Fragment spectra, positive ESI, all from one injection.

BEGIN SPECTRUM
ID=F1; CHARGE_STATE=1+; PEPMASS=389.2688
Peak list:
81.0712		5
107.0864		6
121.0663		4
131.0835		5
145.1004		12 <C11H13+>
147.1180		18
149.1317		14 <C11H17+>
199.1484		8 <C15H19+>
209.1519		9 <C13H21O2+>
211.1466		6 <C16H19+>
307.2452		10
313.1596		4
313.2153		6 <C21H29O2+>
325.2530		37 <C23H33O+>
335.2352		5 <C24H31O+>
353.2462		15 <C24H33O2+>
371.2576		100 <C24H35O3+>
372.2653		21 <C24H36O3+•>
389.2672		7 <precursor>
END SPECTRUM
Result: Composition C24H37O4+; not identified further. Likely class: Steroids and steroid derivatives. tR 5.2 min.

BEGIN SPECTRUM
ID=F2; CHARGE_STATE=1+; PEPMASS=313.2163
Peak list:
121.0649		100 <C8H9O+>
121.1011		4 <C9H13+>
122.0683		8
135.0803		11 <C9H11O+>
135.1171		9 <C10H15+>
147.0808		17 <C10H11O+>
161.0952		13 <C11H13O+>
161.1331		9 <C12H17+>
171.0815		4
173.0970		6
179.1433		9 <C12H19O+>
295.2050		33 <C21H27O+>
296.2080		4
313.2158		71 <precursor>
END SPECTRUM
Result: Composition C21H29O2+; not identified further. tR 5.2 min.

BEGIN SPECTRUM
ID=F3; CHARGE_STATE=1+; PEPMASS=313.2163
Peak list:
121.0648		100 <C8H9O+>
121.1022		4
122.0682		5
135.0801		6 <C9H11O+>
135.1166		6 <C10H15+>
147.0803		9 <C10H11O+>
161.0964		13 <C11H13O+>
161.1327		6 <C12H17+>
179.1419		6 <C12H19O+>
295.2064		15 <C21H27O+>
296.2073		4
313.2165		35 <precursor>
END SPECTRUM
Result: C21H29O2+; most likely C21H28O2 as [M+H]+. No structure assigned. tR 5.2 min.
Candidates for C21H28O2 [M+H]+, with the chance of each: Delta(1)-progesterone, CC(=O)C1CCC2C3CCC4=CC(=O)C=CC4(C)C3CCC12C: 0.48 | CCCC12CCC3C(CCC4=CC(=O)C=CC43C)C1CCC2=O: 0.05 | 18-hydroxypregna-1,4,20-trien-3-one, C=CC1CCC2C3CCC4=CC(=O)C=CC4(C)C3CCC12CO: 0.05 | other: 0.42

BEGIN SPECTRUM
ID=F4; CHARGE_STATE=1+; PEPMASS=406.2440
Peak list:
79.0552		5
93.0701		17 <C7H9+>
107.0859		21 <C8H11+>
121.0997		11
147.1229		6
149.1332		100 <C11H17+>
150.1365		13
167.1411		10
189.1628		16 <C14H21+>
207.1714		7
267.1926		7
269.1776		12 <C18H23NO+•>
327.2175		11 <C18H31O5+>
329.1973		66 <C17H29O6+>
330.1970		8
349.2010		8
END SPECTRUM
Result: C19H36NO8+; most likely C19H32O8 as [M+NH4]+. No structure assigned. Likely class: Carboxylic acids and derivatives. tR 5.2 min.

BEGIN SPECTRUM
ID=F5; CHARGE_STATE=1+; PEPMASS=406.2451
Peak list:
107.0865		10
121.1010		7 <C9H13+>
149.1326		100 <C11H17+>
150.1356		9
209.1559		4
269.1740		12 <C15H25O4+>
327.2152		6 <C18H31O5+>
329.1958		60 <C17H29O6+>
330.1939		7
END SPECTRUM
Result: C19H36NO8+; most likely C19H32O8 as [M+NH4]+. No structure assigned. Likely class: Carboxylic acids and derivatives. tR 5.3 min.

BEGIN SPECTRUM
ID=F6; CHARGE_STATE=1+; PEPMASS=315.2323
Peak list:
97.0648		24 <C6H9O+>
109.0653		18 <C7H9O+>
109.0984		2
110.0693		3
113.0959		2 <C7H13O+>
123.0800		5 <C8H11O+>
133.1032		2
145.1031		2
149.0650		2
159.1185		3
163.1123		2 <C11H15O+>
171.0148		2
173.1309		2
185.0305		3
189.1298		3
201.1672		3
255.2095		2 <C19H27+>
273.2140		2
274.2231		2
297.2202		5 <C21H29O+>
313.1813		3
315.2320		100 <precursor>
END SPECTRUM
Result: Composition C21H31O2+; not identified further. Likely class: Steroids and steroid derivatives. tR 5.5 min.

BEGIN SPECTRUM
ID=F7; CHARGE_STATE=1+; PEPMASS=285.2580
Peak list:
81.0680		5
83.0854		4 <C6H11+>
93.0714		5
95.0857		10 <C7H11+>
97.1020		4
107.0854		6 <C8H11+>
109.1033		5
119.0875		5
121.1031		7
123.1170		16 <C9H15+>
135.1157		8 <C10H15+>
147.1154		6
149.1322		17 <C11H17+>
161.1337		12
163.1480		5 <C12H19+>
175.1482		16 <C13H19+>
189.1643		14 <C14H21+>
190.1704		5
203.1790		19 <C15H23+>
215.1798		6 <C16H23+>
229.1977		6
285.2582		100 <precursor>
END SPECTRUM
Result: Composition C21H33+; not identified further. tR 5.5 min.
Candidates, with the chance of each: pregnanediol, CC(O)C1CCC2C3CCC4CC(O)CCC4(C)C3CCC12C as [M+H-2H2O]+: 0.30 | C=C1CCC(=CC=C2CCCC3(C)C(C)CCC23)CC1C as [M+H]+: 0.06 | bolasterone m, CC1CC2CC(O)CCC2(C)C2CCC3(C)C(CCC3(C)O)C12 as [M+H-2H2O]+: 0.03 | other: 0.61

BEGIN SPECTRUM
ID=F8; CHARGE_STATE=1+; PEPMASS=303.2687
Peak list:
81.0692		6 <C6H9+>
83.0838		6
93.0728		9
95.0841		5
109.1037		6
121.1018		9 <C9H13+>
133.1056		7
135.1172		24 <C10H15+>
137.1326		7 <C10H17+>
149.1277		10
161.1331		11 <C12H17+>
163.1479		13 <C12H19+>
175.1477		12 <C13H19+>
177.1650		12
189.1664		14
190.1691		5
203.1763		11
217.1945		5 <C16H25+>
259.2476		6
285.2567		100 <C21H33+>
286.2574		10
303.2692		24 <precursor>
END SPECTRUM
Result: Composition C21H35O+; not identified further. Another ion of the same compound would help confirm this. tR 5.5 min.

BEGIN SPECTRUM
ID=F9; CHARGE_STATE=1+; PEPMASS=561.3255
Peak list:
95.0855		2 <C7H11+>
121.1045		2
131.0861		5 <C10H11+>
145.1016		3 <C11H13+>
146.1022		3
159.1150		4
161.1342		2
185.1340		2
199.1672		6
201.1633		30 <C15H21+>
202.1673		8
227.2017		4
261.1844		11 <C17H25O2+>
363.1702		4
392.2232		3
441.2553		2
501.2660		6 <C23H42NaO10+>
502.2735		4
503.3218		5 <C26H47O9+>
504.3228		2
558.3829		2
561.3254		100 <precursor>
END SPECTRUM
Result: C26H50NaO11+; most likely C26H50O11 as [M+Na]+. No structure assigned. tR 5.6 min.
Candidates for C26H50O11 [M+Na]+, with the chance of each: CCCCCCCCCC(=O)OCCOCCOCCOCCOCCOCCOCCOCC(=O)O: 0.47 | other: 0.53

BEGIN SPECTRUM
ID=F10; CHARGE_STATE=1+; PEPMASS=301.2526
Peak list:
81.0696		10 <C6H9+>
109.1019		13 <C8H13+>
113.0944		7
117.0702		7 <C9H9+>
119.0862		11 <C9H11+>
121.1005		9 <C9H13+>
133.1002		10
137.1314		13 <C10H17+>
147.1203		19
159.1151		14
163.1494		11
173.1359		8
174.1353		7
174.1662		9
175.1486		18 <C13H19+>
183.1175		7
187.1492		14
201.1663		16
213.1632		8 <C16H21+>
283.2424		93 <C21H31+>
284.2451		23
301.2540		100 <precursor>
END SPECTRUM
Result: Composition C21H33O+; not identified further. tR 5.6 min.
Candidates for C21H32O [M+H]+, with the chance of each: C=CC1(C)CC=C2C(CCC3C(C)(CC=O)CCCC23C)C1: 0.14 | C=CC1(C)CC=C2C(CCC3C(C)(C(C)=O)CCCC23C)C1: 0.08 | C=CC(=O)C1(C)CCCC2(C)C3=CCC(C)(C)CC3CCC12: 0.06 | other: 0.72

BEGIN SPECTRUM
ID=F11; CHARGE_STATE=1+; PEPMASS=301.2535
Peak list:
93.0688		8 <C7H9+>
95.0726		6
95.0866		11
123.1201		6
131.0856		11 <C10H11+>
133.1003		5
135.1174		17 <C10H15+>
147.1175		23 <C11H15+>
160.1197		6
163.1497		21
173.1306		9
175.1453		20
177.1632		7 <C13H21+>
187.1490		9
201.1591		8
251.0983		5
257.2259		8 <C19H29+>
282.2266		6
283.1847		5
283.2423		100 <C21H31+>
284.2450		13
301.2527		76 <precursor>
END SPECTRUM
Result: Composition C21H33O+; not identified further. tR 5.7 min.
Candidates, with the chance of each: CCC1CC2C3CCC(=O)C3(C)CCC2C2(C)CCCC=C12 as [M+H]+: 0.08 | 5alpha-Pregn-2-en-20-one, CC(=O)C1CCC2C3CCC4CC=CCC4(C)C3CCC12C as [M+H]+: 0.07 | 3alpha-hydroxy-5alpha-pregnan-20-one, CC(=O)C1CCC2C3CCC4CC(O)CCC4(C)C3CCC12C as [M+H-H2O]+: 0.07 | C=CC1CCC2C3CC=C4CC(O)CCC4(C)C3CCC12C as [M+H]+: 0.06 | other: 0.72

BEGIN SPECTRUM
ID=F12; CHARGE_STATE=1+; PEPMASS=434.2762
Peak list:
79.0539		12 <C6H7+>
95.0872		16
98.9822		9
107.0855		14 <C8H11+>
119.0844		8 <C9H11+>
121.1009		40 <C9H13+>
122.1027		18
133.1052		10
135.1185		29
177.1642		100 <C13H21+>
178.1676		14
195.1522		8
199.1712		17
234.0222		8
237.1842		49 <C15H25O2+>
238.1857		13
297.2071		66 <C17H29O4+>
317.2164		7
355.2478		11 <C20H35O5+>
357.2245		49 <C19H33O6+>
358.2318		13
377.2297		17
END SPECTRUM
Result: C21H40NO8+; most likely C21H36O8 as [M+NH4]+. No structure assigned. Likely class: Carboxylic acids and derivatives. tR 5.7 min.
Candidates for C21H36O8 [M+NH4]+, with the chance of each: [7-acetyloxy-4,4-bis(3-acetyloxypropyl)heptyl] acetate, CC(=O)OCCCC(CCCOC(C)=O)(CCCOC(C)=O)CCCOC(C)=O: 0.07 | [(2S,3S,4R)-2,3,4-triacetyloxytridecyl] acetate, CCCCCCCCCC(OC(C)=O)C(OC(C)=O)C(COC(C)=O)OC(C)=O: 0.05 | other: 0.88

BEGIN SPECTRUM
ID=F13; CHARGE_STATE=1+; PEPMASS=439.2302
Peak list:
81.0693		1 <C6H9+>
93.0705		1 <C7H9+>
95.0838		1
107.0861		3 <C8H11+>
121.1018		2 <C9H13+>
135.1151		1
147.1161		1 <C11H15+>
177.1634		5 <C13H21+>
199.1642		1
290.1232		1
297.2224		1
317.2091		3
319.1490		1 <C16H24NaO5+>
319.1886		10
320.1874		1
377.2337		3
379.2095		20 <C19H32NaO6+>
380.2169		4
381.2055		1
437.2492		9
439.2306		100 <precursor>
END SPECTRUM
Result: C21H36NaO8+; most likely C21H36O8 as [M+Na]+. No structure assigned. Likely class: Carboxylic acids and derivatives. tR 5.7 min.

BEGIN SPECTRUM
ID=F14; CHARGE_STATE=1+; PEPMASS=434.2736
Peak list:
79.0545		14 <C6H7+>
81.0696		28 <C6H9+>
95.0858		15 <C7H11+>
121.1003		36 <C9H13+>
135.1150		19
157.1195		9
175.1478		10 <C13H19+>
177.1642		100 <C13H21+>
178.1655		17
217.1956		18 <C16H25+>
219.1735		11 <C15H23O+>
235.2111		20
237.1866		66
255.1956		10 <C15H27O3+>
295.2276		20 <C18H31O3+>
297.2018		75
298.1986		20
317.2089		11 <C20H29O3+>
355.2393		9
357.2272		92 <C19H33O6+>
358.2307		17
377.2259		21
END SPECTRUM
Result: C21H40NO8+; most likely C21H36O8 as [M+NH4]+. No structure assigned. Likely class: Carboxylic acids and derivatives. tR 5.7 min.
Candidates for C21H36O8 [M+NH4]+, with the chance of each: [7-acetyloxy-4,4-bis(3-acetyloxypropyl)heptyl] acetate, CC(=O)OCCCC(CCCOC(C)=O)(CCCOC(C)=O)CCCOC(C)=O: 0.07 | [(2S,3S,4R)-2,3,4-triacetyloxytridecyl] acetate, CCCCCCCCCC(OC(C)=O)C(OC(C)=O)C(COC(C)=O)OC(C)=O: 0.05 | other: 0.88

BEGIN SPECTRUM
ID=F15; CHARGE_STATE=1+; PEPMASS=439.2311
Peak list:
95.0830		1
107.0832		1
109.1011		1 <C8H13+>
121.0986		2
135.1175		1 <C10H15+>
177.1611		6
195.1720		1 <C11H24NaO+>
237.1888		1
259.1673		3 <C15H24NaO2+>
260.1743		1
317.2093		1
319.1903		7 <C19H27O4+>
320.1897		2
377.1939		1
377.2331		2
379.2095		15 <C19H32NaO6+>
380.2121		2
381.2062		1
423.3354		1
437.1971		1
437.2475		7
439.2308		100 <precursor>
END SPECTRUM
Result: C21H36NaO8+; most likely C21H36O8 as [M+Na]+. No structure assigned. Likely class: Carboxylic acids and derivatives. tR 5.7 min.

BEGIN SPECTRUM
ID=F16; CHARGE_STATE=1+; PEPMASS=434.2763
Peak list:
79.0530		12
81.0706		9 <C6H9+>
93.0692		7 <C7H9+>
95.0853		26 <C7H11+>
107.0873		9
109.1008		7 <C8H13+>
121.1004		32 <C9H13+>
122.1062		6
135.1177		16
147.1148		6
177.1640		100 <C13H21+>
178.1695		10
179.1377		5
193.1570		5
208.1769		4
235.2051		12 <C16H27O+>
237.1844		40 <C15H25O2+>
297.2079		51 <C20H27NO+•>
298.2119		19
357.2272		51 <C19H33O6+>
358.2262		9
377.2333		8
END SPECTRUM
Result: Composition C21H40NO8+; not identified further. Likely class: Carboxylic acids and derivatives. tR 5.7 min.

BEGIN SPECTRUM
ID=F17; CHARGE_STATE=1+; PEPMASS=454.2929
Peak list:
98.9840		6 <H4O4P+>
123.1168		5 <C9H15+>
216.0675		6
239.2339		4
240.2474		6
282.2799		25 <C18H36NO+>
283.2801		5
313.2729		100 <C19H37O3+>
314.2429		5
314.2752		27
436.2867		14
437.2831		7
451.2294		5
451.7824		4
452.2371		14
454.2957		47 <precursor>
END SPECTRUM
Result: Fragments are those of a lysophosphatidylethanolamine. Mass fits LPE 16:0, C21H44NO7P, as [M+H]+. Branching and the place of the chain on the backbone are not determined. tR 5.8 min.

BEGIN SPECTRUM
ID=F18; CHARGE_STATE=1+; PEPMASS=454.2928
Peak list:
85.1031		5
166.0907		5
216.0622		5 <C5H15NO6P+>
282.2820		4
313.2718		100 <C19H37O3+>
314.2725		12
339.1396		5
393.2455		10
436.2802		17 <C21H43NO6P+>
451.2227		8
452.2408		10
454.2931		57 <precursor>
END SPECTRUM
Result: Fragments are those of a lysophosphatidylethanolamine. Mass fits LPE 16:0, C21H44NO7P, as [M+H]+. tR 5.8 min.

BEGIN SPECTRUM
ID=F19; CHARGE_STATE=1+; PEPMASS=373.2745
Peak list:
83.0495		3 <C5H7O+>
97.0426		2
97.0641		26 <C6H9O+>
107.0851		4 <C8H11+>
109.0639		24 <C7H9O+>
123.1202		3
133.1033		5
147.1164		3 <C11H15+>
149.0963		3 <C10H13O+>
159.1174		4 <C12H15+>
161.1346		4
173.1306		3
175.1519		3
177.1675		4
178.1652		4
227.2006		3 <C14H27O2+>
337.2505		9 <C24H33O+>
355.2658		6
356.2661		3
357.2581		3
371.2336		8
373.2748		100 <precursor>
END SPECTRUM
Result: Composition C24H37O3+; not identified further. Likely class: Steroids and steroid derivatives. tR 5.9 min.

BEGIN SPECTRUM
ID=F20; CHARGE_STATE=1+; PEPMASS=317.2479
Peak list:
85.0640		13 <C5H9O+>
109.1014		11 <C8H13+>
119.0834		11
131.0891		13
135.1156		13 <C10H15+>
147.1179		30
149.1319		15 <C11H17+>
159.1189		25
161.1320		21 <C12H17+>
171.1167		18 <C13H15+>
175.1497		22
185.1340		12
189.1251		13
199.1505		11
215.1785		19 <C16H23+>
225.1627		18
241.1960		12 <C18H25+>
281.2221		42
282.2245		11
299.2370		100 <C21H31O+>
300.2402		21
317.2477		18 <precursor>
END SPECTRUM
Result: Composition C21H33O2+; not identified further. Likely class: Steroids and steroid derivatives. tR 5.9 min.
Candidates for C21H32O2 [M+H]+, with the chance of each: 5beta-pregnan-3,20-dione, CC(=O)C1CCC2C3CCC4CC(=O)CCC4(C)C3CCC12C: 0.19 | pregnenolone, CC(=O)C1CCC2C3CC=C4CC(O)CCC4(C)C3CCC12C: 0.07 | CC12CCC(=O)CC1CCC1C2CCC2(C)C1CCC21CCO1: 0.04 | 3beta-hydroxypregn-4-ene-20-one, CC(=O)C1CCC2C3CCC4=CC(O)CCC4(C)C3CCC12C: 0.04 | other: 0.66

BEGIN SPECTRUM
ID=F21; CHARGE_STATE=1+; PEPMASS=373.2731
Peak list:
97.0650		29 <C6H9O+>
109.0656		32 <C7H9O+>
121.0506		3
123.0804		4 <C8H11O+>
131.0764		3
159.1161		4 <C12H15+>
173.1294		3
177.1621		3
183.1161		4 <C14H15+>
215.1835		4
217.1602		3
231.1681		3
239.1829		3
249.1946		3
271.2013		4
319.2414		4 <C24H31+>
327.2660		5 <C23H35O+>
337.2606		4
338.2563		4
355.2619		10 <C24H35O2+>
371.2463		12
373.2735		100 <precursor>
END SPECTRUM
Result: Composition C24H37O3+; not identified further. Likely class: Steroids and steroid derivatives. tR 6.0 min.
Candidates for C24H36O3 [M+H]+, with the chance of each: CC(=O)OCC(C)C1CCC2C3CCC4=CC(=O)CCC4(C)C3CCC12C: 0.06 | CC(C)OCC(=O)C1CCC2C3CCC4=CC(=O)CCC4(C)C3CCC12C: 0.04 | other: 0.90

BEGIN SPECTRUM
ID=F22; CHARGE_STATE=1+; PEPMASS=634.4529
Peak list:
85.1007		9 <C6H13+>
87.0474		5
89.0595		28 <C4H9O2+>
121.0660		9
131.0715		9
133.0863		23
147.0799		6 <C10H11O+>
159.1187		6
165.0899		7 <C10H13O2+>
177.1123		12
221.1392		7 <C10H21O5+>
247.2072		16
291.2325		33 <C19H31O2+>
292.2382		5
459.2702		7
577.3433		6
579.3109		6
617.4258		23 <C33H61O10+>
618.4252		7
631.3669		6
631.4426		9
634.4512		100 <precursor>
END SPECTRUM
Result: Nonoxynol-9, CCCCCCCCCc1ccc(OCCOCCOCCOCCOCCOCCOCCOCCOCCO)cc1 or a close isomer (C33H60O10, [M+NH4]+). tR 6.4 min.
Candidates for C33H60O10 [M+NH4]+, with the chance of each: Nonoxynol-9, CCCCCCCCCc1ccc(OCCOCCOCCOCCOCCOCCOCCOCCOCCO)cc1: 0.43 | CCCCCCC(C)(C)c1ccc(OCCOCCOCCOCCOCCOCCOCCOCCOCCO)cc1: 0.08 | CCC(C)CC(C)(CC)c1ccc(OCCOCCOCCOCCOCCOCCOCCOCCOCCO)cc1: 0.04 | other: 0.45

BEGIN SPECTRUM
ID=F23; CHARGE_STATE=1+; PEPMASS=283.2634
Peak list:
81.0716		23
83.0860		29 <C6H11+>
85.1010		30 <C6H13+>
95.0855		25 <C7H11+>
97.0646		19 <C6H9O+>
97.1021		31
109.1017		26 <C8H13+>
111.0801		18 <C7H11O+>
121.1010		19 <C9H13+>
125.0964		29 <C8H13O+>
135.1153		33
139.1131		35
149.1319		35 <C11H17+>
153.1275		36 <C10H17O+>
163.1478		26
167.1432		22 <C11H19O+>
181.1580		29 <C12H21O+>
195.1739		24 <C13H23O+>
247.2419		93 <C18H31+>
248.2462		23
265.2525		100 <C18H33O+>
283.2624		21 <precursor>
END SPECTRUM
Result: Composition C18H35O2+; not identified further. tR 6.4 min.

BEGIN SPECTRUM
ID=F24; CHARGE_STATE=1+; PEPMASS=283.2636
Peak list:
83.0860		45 <C6H11+>
85.1018		52 <C6H13+>
97.1016		54 <C7H13+>
109.1009		29 <C8H13+>
111.1168		27 <C8H15+>
121.1014		27 <C9H13+>
125.0966		36 <C8H13O+>
129.0916		26 <C7H13O2+>
135.1179		57
139.1121		33 <C9H15O+>
143.1079		26
149.1323		49 <C11H17+>
153.1276		41 <C10H17O+>
163.1475		42
167.1430		33 <C11H19O+>
181.1584		31 <C12H21O+>
191.1798		28
195.1740		26 <C13H23O+>
247.2423		100 <C18H31+>
265.2511		99 <C18H33O+>
266.2560		30
283.2628		24 <precursor>
END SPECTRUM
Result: Composition C18H35O2+; not identified further. tR 6.5 min.

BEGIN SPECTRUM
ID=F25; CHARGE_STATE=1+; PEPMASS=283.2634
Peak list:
81.0697		21 <C6H9+>
83.0858		32 <C6H11+>
85.1015		44 <C6H13+>
95.0857		23 <C7H11+>
97.0654		27 <C6H9O+>
97.1015		26 <C7H13+>
109.1009		27 <C8H13+>
111.1161		27 <C8H15+>
121.1009		27 <C9H13+>
125.0967		28 <C8H13O+>
135.1175		50 <C10H15+>
139.1118		25 <C9H15O+>
149.1326		32 <C11H17+>
153.1271		31 <C10H17O+>
163.1478		28
167.1439		37
177.1637		20
195.1734		23 <C13H23O+>
247.2418		98 <C18H31+>
248.2449		20
265.2529		100 <C18H33O+>
283.2649		24 <precursor>
END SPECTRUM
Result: Composition C18H35O2+; not identified further. tR 6.5 min.

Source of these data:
Organism or sample type: Homo sapiens
Mass spectrometer: maXis impact HD
Sample: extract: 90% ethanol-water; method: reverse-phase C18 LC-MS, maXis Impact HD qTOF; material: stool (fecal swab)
Dataset: American Gut Phase 1 - Metabolomics
Tags: human, stool, fecal, metabolome
